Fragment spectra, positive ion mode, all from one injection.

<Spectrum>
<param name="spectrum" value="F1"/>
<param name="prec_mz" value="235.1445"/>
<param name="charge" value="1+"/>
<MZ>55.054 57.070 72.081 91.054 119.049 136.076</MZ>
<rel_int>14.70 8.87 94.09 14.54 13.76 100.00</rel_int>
<ann>"C4H7+ (C9H12N2O2 lost)" "C4H9+ (C9H10N2O2 lost)" "C4H10N+ (C9H9NO2 lost)" "C7H7+ (C6H12N2O2 lost)" "C8H7O+ (C5H12N2O lost)" "C8H10NO+ (C5H9NO lost)"</ann>
</Spectrum>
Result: Composition C13H19N2O2+; not identified further. Observed at 3.1 min.

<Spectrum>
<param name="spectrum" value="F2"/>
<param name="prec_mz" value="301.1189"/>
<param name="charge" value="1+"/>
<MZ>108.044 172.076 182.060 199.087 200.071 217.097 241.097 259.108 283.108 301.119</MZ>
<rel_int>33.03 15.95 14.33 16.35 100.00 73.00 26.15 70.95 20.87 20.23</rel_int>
<ann>"C6H6NO+ (C10H11NO3 lost)" "C11H10NO+ (C5H7NO3 lost)" "C12H8NO+ (C4H9NO3 lost)" "C12H11N2O+ (C4H6O3 lost)" "C12H10NO2+ (C4H7NO2 lost)" "C12H13N2O2+ (C4H4O2 lost)" "C14H13N2O2+ (C2H4O2 lost)" "C14H15N2O3+ (C2H2O lost)" "C16H15N2O3+ (H2O lost)" "C16H17N2O4+ (precursor)"</ann>
</Spectrum>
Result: Composition C16H17N2O4+; not identified further. Observed at 3.1 min.

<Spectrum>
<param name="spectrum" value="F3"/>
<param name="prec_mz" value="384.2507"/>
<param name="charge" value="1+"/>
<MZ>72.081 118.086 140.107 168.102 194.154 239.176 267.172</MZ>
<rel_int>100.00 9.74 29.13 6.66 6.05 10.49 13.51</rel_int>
<ann>"C4H10N+" "C5H12NO2+" "C8H14NO+" "C9H14NO2+" "C12H20NO+ (C7H14N2O4 lost)" "C13H23N2O2+ (C6H11NO3 lost)" "C17H21N3+•"</ann>
</Spectrum>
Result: Composition C19H34N3O5+; not identified further. Observed at 3.0 min.

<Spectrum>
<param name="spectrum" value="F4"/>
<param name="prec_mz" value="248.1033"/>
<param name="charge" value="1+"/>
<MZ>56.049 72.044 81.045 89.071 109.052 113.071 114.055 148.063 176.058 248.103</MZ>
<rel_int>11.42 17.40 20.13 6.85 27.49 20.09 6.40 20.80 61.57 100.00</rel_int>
<ann>"C3H6N+ (C9H8N2O3 lost)" "C3H6NO+ (C9H8N2O2 lost)" "C4H5N2+ (C8H9NO3 lost)" "C3H9N2O+ (C9H5NO2 lost)" "C6H7NO+•" "C5H9N2O+ (C7H5NO2 lost)" "C5H8NO2+ (C7H6N2O lost)" "C8H8N2O+•" "C9H8N2O2+•" "C12H14N3O3+ (precursor)"</ann>
</Spectrum>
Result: Ion C12H14N3O3+, likely [M+H]+ of C12H13N3O3; structure open. Observed at 3.1 min.

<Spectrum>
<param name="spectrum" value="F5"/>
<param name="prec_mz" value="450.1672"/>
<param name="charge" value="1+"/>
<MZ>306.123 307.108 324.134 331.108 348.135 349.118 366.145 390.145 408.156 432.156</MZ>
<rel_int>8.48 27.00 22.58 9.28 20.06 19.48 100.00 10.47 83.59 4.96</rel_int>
<ann>"C18H16N3O2+ (C6H8O4 lost)" "C18H15N2O3+ (C6H9NO3 lost)" "C18H18N3O3+ (C6H6O3 lost)" "C20H15N2O3+ (C4H9NO3 lost)" "C20H18N3O3+ (C4H6O3 lost)" "C20H17N2O4+ (C4H7NO2 lost)" "C20H20N3O4+ (C4H4O2 lost)" "C22H20N3O4+ (C2H4O2 lost)" "C22H22N3O5+ (C2H2O lost)" "C24H22N3O5+ (H2O lost)"</ann>
</Spectrum>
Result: Ion C24H24N3O6+, likely [M+H]+ of C24H23N3O6; structure open. Class: Benzene and substituted derivatives. Observed at 3.6 min.
Ranked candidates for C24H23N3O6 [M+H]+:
CC(=O)Nc1ccc(O)c(-c2cc(NC(C)=O)cc(-c3cc(NC(C)=O)ccc3O)c2O)c1, p=0.10
none of these, p=0.90

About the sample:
MS platform: Orbitrap ID-X
Method: Orbitrap ID-X LC-MS/MS
Run type: standard
Study: Non-targeted LC-MS/MS of culture extract of heterologous lasso peptide production strains
